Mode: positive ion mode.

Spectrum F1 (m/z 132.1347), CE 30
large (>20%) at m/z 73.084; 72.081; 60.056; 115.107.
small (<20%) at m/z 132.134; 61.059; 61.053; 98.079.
Unknown. Eluted at 532 s.

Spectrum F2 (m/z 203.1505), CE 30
large (>20%) at m/z 203.150 [C8H19N4O2+ (precursor)]; 116.071 [C5H10NO2+]; 88.087 [C3H10N3+].
small (<20%) at m/z 70.065 [C4H8N+]; 158.129 [C7H16N3O+]; 158.093 [C6H12N3O2+]; 71.061 [C3H7N2+]; 133.098 [C5H13N2O2+]; 72.081 [C4H10N+]; 115.087 [C5H11N2O+].
Composition C8H19N4O2+; not identified further. Class: Carboxylic acids and derivatives. (p = 1.00). Eluted at 533 s.

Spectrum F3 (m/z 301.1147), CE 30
large (>20%) at m/z 130.050 [C5H8NO3+]; 84.045 [C4H6NO+]; 301.115 [C11H17N4O6+ (precursor)]; 144.077 [C5H10N3O2+]; 226.082 [C9H12N3O4+]; 238.083 [C10H12N3O4+]; 172.072 [C6H10N3O3+]; 129.066 [C5H9N2O2+]; 284.088 [C11H14N3O6+].
small (<20%) at m/z 155.045 [C6H7N2O3+]; 192.077 [C9H10N3O2+]; 127.050 [C5H7N2O2+]; 180.078; 135.055 [C7H7N2O+]; 76.039 [C2H6NO2+]; 83.061 [C4H7N2+]; 181.061 [C8H9N2O3+].
Likely formula C11H16N4O6 ([M+H]+, ion C11H17N4O6+). Class: Carboxylic acids and derivatives. (p = 0.85). Eluted at 535 s.
Structure candidates for C11H16N4O6 [M+H]+, most likely first: N#CCC(NC(=O)CCC(N)C(=O)O)C(=O)NCC(=O)O (in silico) 0.11; other 0.89

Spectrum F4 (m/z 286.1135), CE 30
large (>20%) at m/z 93.055 [C3H9O3+]; 141.018 [C6H5O4+]; 75.044 [C3H7O2+]; 57.034 [C3H5O+].
small (<20%) at m/z 251.077 [C9H15O8+]; 159.029 [C6H7O5+]; 124.039.
Likely formula C9H16O9 ([M+NH4]+, ion C9H20NO9+). (p = 0.99). Eluted at 537 s.

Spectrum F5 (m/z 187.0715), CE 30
large (>20%) at m/z 187.071 [C7H11N2O4+ (precursor)].
small (<20%) at m/z 130.050 [C5H8NO3+]; 131.081 [C5H11N2O2+]; 142.074.
Composition C7H11N2O4+; not identified further. (p = 0.93). Eluted at 542 s.

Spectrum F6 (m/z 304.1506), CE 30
large (>20%) at m/z 115.087 [C5H11N2O+]; 175.108 [C7H15N2O3+]; 304.150 [C12H22N3O6+ (precursor)]; 157.097 [C7H13N2O2+]; 158.081 [C7H12NO3+]; 287.124 [C12H19N2O6+]; 241.118 [C11H17N2O4+]; 70.065 [C4H8N+].
small (<20%) at m/z 195.113 [C10H15N2O2+]; 153.102 [C8H13N2O+]; 116.071 [C5H10NO2+]; 84.044 [C4H6NO+]; 139.087 [C7H11N2O+]; 223.108 [C11H15N2O3+]; 286.140 [C12H20N3O5+]; 199.108 [C9H15N2O3+]; 112.076 [C6H10NO+]; 130.050 [C5H8NO3+]; 268.129 [C12H18N3O4+]; 136.076 [C8H10NO+]; 220.108 [C11H14N3O2+]; 133.097 [C5H13N2O2+].
Likely formula C12H21N3O6 ([M+H]+, ion C12H22N3O6+). Class: Carboxylic acids and derivatives. (p = 1.00). Eluted at 544 s.
Structure candidates for C12H21N3O6 [M+H]+, most likely first: CC(=O)NC(CCCNC(=O)CCC(N)C(=O)O)C(=O)O (in silico) 0.13; N5-Acetyl-N2-gamma-L-glutamyl-L-ornithine, CC(=O)NCCCC(NC(=O)CCC(N)C(=O)O)C(=O)O 0.10; other 0.77

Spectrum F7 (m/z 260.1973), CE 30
large (>20%) at m/z 72.081 [C4H10N+]; 243.170 [C12H23N2O3+]; 260.197 [C12H26N3O3+ (precursor)]; 189.123 [C8H17N2O3+]; 172.097 [C8H14NO3+].
small (<20%) at m/z 126.128 [C8H16N+]; 154.086; 143.154 [C8H19N2+].
Likely formula C12H25N3O3 ([M+H]+, ion C12H26N3O3+). (p = 0.99). Eluted at 545 s.
Structure candidates for C12H25N3O3 [M+H]+, most likely first: NCCCCNCCCCNC(=O)CCC(=O)O (in silico) 0.22; other 0.78

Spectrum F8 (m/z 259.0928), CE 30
large (>20%) at m/z 211.072 [C9H11N2O4+]; 194.045 [C9H8NO4+]; 87.055 [C3H7N2O+]; 259.092 [C10H15N2O6+ (precursor)]; 108.044 [C6H6NO+]; 166.050 [C8H8NO3+]; 150.055 [C8H8NO2+]; 122.060 [C7H8NO+]; 81.034 [C5H5O+]; 165.066 [C8H9N2O2+].
small (<20%) at m/z 154.050 [C7H8NO3+]; 97.029 [C5H5O2+]; 152.034 [C7H6NO3+]; 197.092 [C9H13N2O3+]; 195.077 [C9H11N2O3+]; 96.045 [C5H6NO+]; 167.081 [C8H11N2O2+]; 143.058; 134.060 [C8H8NO+]; 152.071 [C8H10NO2+]; 156.066 [C7H10NO3+]; 138.055 [C7H8NO2+]; 126.055 [C6H8NO2+]; 213.087 [C9H13N2O4+]; 200.056 [C8H10NO5+]; 178.050 [C9H8NO3+]; 84.045 [C4H6NO+]; 112.039 [C5H6NO2+].
Composition C10H15N2O6+; not identified further. (p = 0.99). Eluted at 553 s.

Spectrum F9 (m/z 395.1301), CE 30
large (>20%) at m/z 359.109 [C14H19N2O9+]; 238.071 [C11H12NO5+]; 220.061 [C11H10NO4+]; 192.066 [C10H10NO3+]; 197.045 [C9H9O5+]; 341.098 [C14H17N2O8+]; 191.082 [C10H11N2O2+]; 130.050 [C5H8NO3+]; 237.087 [C11H13N2O4+]; 176.071 [C10H10NO2+]; 324.072 [C14H14NO8+]; 148.076 [C9H10NO+].
small (<20%) at m/z 377.119 [C14H21N2O10+]; 395.128 [C14H23N2O11+ (precursor)]; 110.060 [C6H8NO+]; 295.093 [C13H15N2O6+]; 84.044 [C4H6NO+]; 81.034 [C5H5O+]; 342.082 [C14H16NO9+]; 126.055 [C6H8NO2+]; 142.050 [C6H8NO3+]; 164.070 [C9H10NO2+]; 360.095; 147.077 [C5H11N2O3+]; 109.029 [C6H5O2+]; 280.081 [C13H14NO6+]; 225.087 [C10H13N2O4+]; 193.097 [C10H13N2O2+].
Likely formula C14H22N2O11 ([M+H]+, ion C14H23N2O11+). Class: Carboxylic acids and derivatives. (p = 0.99). Eluted at 553 s.

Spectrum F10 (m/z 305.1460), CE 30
large (>20%) at m/z 305.146 [C11H21N4O6+ (precursor)]; 175.119 [C6H15N4O2+].
small (<20%) at m/z 158.093 [C6H12N3O2+]; 70.065 [C4H8N+]; 116.071 [C5H10NO2+]; 287.135 [C11H19N4O5+]; 112.087 [C5H10N3+]; 246.098 [C10H16NO6+]; 115.087 [C5H11N2O+]; 60.056; 259.140 [C10H19N4O4+]; 224.103 [C10H14N3O3+]; 186.076 [C8H12NO4+]; 114.103 [C5H12N3+]; 113.071 [C5H9N2O+]; 130.098 [C5H12N3O+]; 271.093; 72.081 [C4H10N+]; 227.102 [C10H15N2O4+]; 242.114 [C10H16N3O4+]; 130.050 [C5H8NO3+]; 228.087 [C10H14NO5+]; 114.055 [C5H8NO2+]; 197.140 [C9H17N4O+]; 288.119 [C11H18N3O6+]; 200.092 [C9H14NO4+]; 85.029 [C4H5O2+]; 181.098 [C9H13N2O2+].
Likely formula C11H20N4O6 ([M+H]+, ion C11H21N4O6+). Class: Carboxylic acids and derivatives. (p = 1.00). Eluted at 556 s.

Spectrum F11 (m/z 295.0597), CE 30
large (>20%) at m/z 259.039 [C9H11N2O5S+]; 214.017 [C8H8NO4S+]; 192.033 [C6H10NO4S+]; 241.028 [C9H9N2O4S+]; 156.012 [C6H6NO2S+].
small (<20%) at m/z 260.022 [C9H10NO6S+]; 277.049 [C9H13N2O6S+]; 295.060 [C9H15N2O7S+ (precursor)]; 232.028 [C8H10NO5S+]; 174.022 [C6H8NO3S+]; 211.072 [C9H11N2O4+]; 162.022 [C5H8NO3S+]; 259.092; 140.016 [C6H6NOS+]; 190.017 [C6H8NO4S+]; 186.022 [C7H8NO3S+]; 231.044 [C8H11N2O4S+]; 189.033 [C6H9N2O3S+]; 116.016 [C4H6NOS+]; 213.033 [C8H9N2O3S+]; 114.001 [C4H4NOS+].
Likely formula C9H14N2O7S ([M+H]+, ion C9H15N2O7S+). Class: Carboxylic acids and derivatives. (p = 0.96). Eluted at 559 s.

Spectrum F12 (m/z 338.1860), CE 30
large (>20%) at m/z 175.119 [C6H15N4O2+]; 102.055 [C4H8NO2+]; 164.074 [C6H14NO2S+].
small (<20%) at m/z 60.056; 116.070 [C5H10NO2+]; 70.065 [C4H8N+]; 74.060 [C3H8NO+].
Level 4: C12H27N5O4S | [M+H]+. Eluted at 562 s.

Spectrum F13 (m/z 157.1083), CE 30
large (>20%) at m/z 70.065 [C4H8N+]; 112.087 [C5H10N3+]; 157.108 [C6H13N4O+ (precursor)]; 111.075.
small (<20%) at m/z 98.060 [C5H8NO+]; 115.087 [C5H11N2O+]; 140.082 [C6H10N3O+]; 110.071 [C5H8N3+].
Composition C6H13N4O+; not identified further. Class: Carboxylic acids and derivatives. (p = 1.00). Eluted at 563 s.
Structure candidates, most likely first: Arginine, NC(N)=NCCCC(N)C(=O)O as [M+H-H2O]+ 0.30; 1-carbamimidoylpyrrolidine-2-carboxamide, N=C(N)N1CCCC1C(N)=O as [M+H]+ 0.08; 2-(2-oxopiperidin-3-yl)guanidine, NC(N)=NC1CCCNC1=O as [M+H]+ 0.06; 3-amino-2-oxopiperidine-1-carboximidamide, N=C(N)N1CCCC(N)C1=O as [M+H]+ 0.05; other 0.51

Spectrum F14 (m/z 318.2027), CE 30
large (>20%) at m/z 318.203 [C14H28N3O5+ (precursor)].
small (<20%) at m/z 84.081 [C5H10N+]; 130.086 [C6H12NO2+]; 189.160 [C9H21N2O2+]; 102.055 [C4H8NO2+]; 60.081 [C3H10N+]; 259.130 [C11H19N2O5+]; 84.044 [C4H6NO+]; 190.098; 241.119 [C11H17N2O4+]; 238.119 [C11H16N3O3+]; 156.077 [C6H10N3O2+]; 195.113; 300.193 [C14H26N3O4+]; 86.097 [C5H12N+]; 283.167; 129.065 [C5H9N2O2+]; 95.060 [C5H7N2+]; 282.110; 301.176 [C14H25N2O5+].
Likely formula C14H27N3O5 ([M+H]+, ion C14H28N3O5+). Class: Carboxylic acids and derivatives. (p = 0.75). Eluted at 572 s.

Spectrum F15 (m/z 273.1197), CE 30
large (>20%) at m/z 158.056 [C5H8N3O3+]; 273.120 [C10H17N4O5+ (precursor)]; 116.071 [C5H10NO2+]; 70.065 [C4H8N+].
small (<20%) at m/z 98.035 [C3H4N3O+]; 140.046 [C5H6N3O2+]; 210.087 [C9H12N3O3+].
Likely formula C10H16N4O5 ([M+H]+, ion C10H17N4O5+). Class: Carboxylic acids and derivatives. (p = 0.96). Eluted at 573 s.
Structure candidates for C10H16N4O5 [M+H]+, most likely first: NC(CCCN=C1NC(=O)C(CC(=O)O)N1)C(=O)O (in silico) 0.21; other 0.79

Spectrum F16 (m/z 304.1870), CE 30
large (>20%) at m/z 304.187 [C13H26N3O5+ (precursor)].
small (<20%) at m/z 84.081 [C5H10N+]; 189.160 [C9H21N2O2+]; 130.086 [C6H12NO2+]; 142.098 [C6H12N3O+]; 185.092 [C8H13N2O3+]; 60.081 [C3H10N+]; 286.141; 245.113 [C10H17N2O5+]; 88.039 [C3H6NO2+]; 243.171 [C12H23N2O3+]; 114.055 [C5H8NO2+]; 124.087 [C6H10N3+]; 199.108 [C9H15N2O3+]; 287.160 [C13H23N2O5+]; 210.076; 269.151; 76.043; 86.096 [C5H12N+]; 287.197; 166.085; 76.049; 268.131; 141.102 [C7H13N2O+]; 286.176 [C13H24N3O4+].
Tentative composition C13H26N3O5+. (p = 0.81). Eluted at 578 s.

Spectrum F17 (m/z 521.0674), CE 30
large (>20%) at m/z 98.984 [H4O4P+]; 127.039 [C6H7O3+]; 243.027 [C6H12O8P+]; 207.006 [C6H8O6P+].
small (<20%) at m/z 225.016 [C6H10O7P+]; 85.029 [C4H5O2+]; 109.029 [C6H5O2+]; 261.037 [C6H14O9P+].
Composition C12H27O18P2+; not identified further. Class: Organooxygen compounds. (p = 0.99). Eluted at 583 s.

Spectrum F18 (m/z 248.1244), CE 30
large (>20%) at m/z 119.082 [C4H11N2O2+]; 56.050 [C3H6N+]; 230.114 [C9H16N3O4+]; 231.098 [C9H15N2O5+]; 102.055 [C4H8NO2+]; 214.071; 185.092 [C8H13N2O3+]; 130.050 [C5H8NO3+]; 248.124 [C9H18N3O5+ (precursor)].
small (<20%) at m/z 133.061 [C4H9N2O3+]; 101.071 [C4H9N2O+]; 173.093 [C7H13N2O3+]; 114.055 [C5H8NO2+]; 231.061; 213.087 [C9H13N2O4+]; 185.056 [C7H9N2O4+]; 87.055 [C3H7N2O+]; 129.102 [C6H13N2O+]; 127.086 [C6H11N2O+]; 70.029 [C3H4NO+]; 84.045 [C4H6NO+]; 142.049 [C6H8NO3+]; 84.081 [C5H10N+]; 88.039 [C3H6NO2+].
Likely formula C9H17N3O5 ([M+H]+, ion C9H18N3O5+). Class: Carboxylic acids and derivatives. (p = 0.99). Eluted at 584 s.

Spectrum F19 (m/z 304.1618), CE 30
large (>20%) at m/z 304.162 [C11H22N5O5+ (precursor)]; 175.119 [C6H15N4O2+]; 185.092 [C8H13N2O3+]; 286.145.
small (<20%) at m/z 158.093 [C6H12N3O2+]; 116.071 [C5H10NO2+]; 70.065 [C4H8N+]; 60.056; 114.103 [C5H12N3+]; 268.141 [C11H18N5O3+]; 183.113 [C9H15N2O2+]; 114.055 [C5H8NO2+]; 287.135 [C11H19N4O5+]; 112.087 [C5H10N3+]; 130.098 [C5H12N3O+]; 225.087 [C10H13N2O4+]; 115.087 [C5H11N2O+]; 242.161 [C10H20N5O2+]; 72.081 [C4H10N+].
Likely formula C11H21N5O5 ([M+H]+, ion C11H22N5O5+). Class: Carboxylic acids and derivatives. (p = 0.99). Eluted at 585 s.
Structure candidates for C11H21N5O5 [M+H]+, most likely first: gamma-Glutamylarginine, N=C(N)NCCCC(NC(=O)CCC(N)C(=O)O)C(=O)O 0.14; N=C(N)NCCCC(NC(CCC(N)=O)C(=O)O)C(=O)O (in silico) 0.11; other 0.75

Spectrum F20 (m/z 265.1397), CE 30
large (>20%) at m/z 116.071 [C5H10NO2+]; 265.140 [C10H21N2O6+ (precursor)]; 70.065 [C4H8N+]; 229.118 [C10H17N2O4+]; 130.050 [C5H8NO3+]; 132.054; 114.055 [C5H8NO2+].
small (<20%) at m/z 247.129 [C10H19N2O5+]; 98.060 [C5H8NO+]; 131.054; 247.100; 211.108 [C10H15N2O3+]; 132.066 [C5H10NO3+]; 230.103 [C10H16NO5+]; 212.092 [C10H14NO4+].
Likely formula C10H20N2O6 ([M+H]+, ion C10H21N2O6+). Class: Carboxylic acids and derivatives. (p = 0.95). Eluted at 587 s.

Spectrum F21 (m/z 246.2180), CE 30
large (>20%) at m/z 72.081 [C4H10N+]; 158.118 [C8H16NO2+]; 246.217 [C12H28N3O2+ (precursor)]; 126.128 [C8H16N+]; 98.097 [C6H12N+]; 143.154 [C8H19N2+]; 174.077.
small (<20%) at m/z 114.055 [C5H8NO2+]; 102.055 [C4H8NO2+]; 228.123; 228.087; 116.107 [C6H14NO+]; 175.144 [C8H19N2O2+].
Likely formula C12H27N3O2 ([M+H]+, ion C12H28N3O2+). (p = 0.97). Eluted at 590 s.

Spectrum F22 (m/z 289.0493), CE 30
large (>20%) at m/z 186.022 [C7H8NO3S+]; 243.044 [C9H11N2O4S+]; 214.017 [C8H8NO4S+]; 140.017 [C6H6NOS+].
small (<20%) at m/z 158.027 [C6H8NO2S+]; 289.049 [C10H13N2O6S+ (precursor)]; 112.022 [C5H6NS+]; 271.038 [C10H11N2O5S+]; 116.017 [C4H6NOS+]; 215.049 [C8H11N2O3S+]; 197.038 [C8H9N2O2S+].
Likely formula C10H12N2O6S ([M+H]+, ion C10H13N2O6S+). Class: Carboxylic acids and derivatives. (p = 0.91). Eluted at 591 s.

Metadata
Source: Arabidopsis thaliana
Instrument: Thermo Q Exactive HF hybrid Orbitrap
Method: HILIC amide, positive mode
Material: plant tissue
Title: Arabidopsis Nit1 knockout metabolomics
Repository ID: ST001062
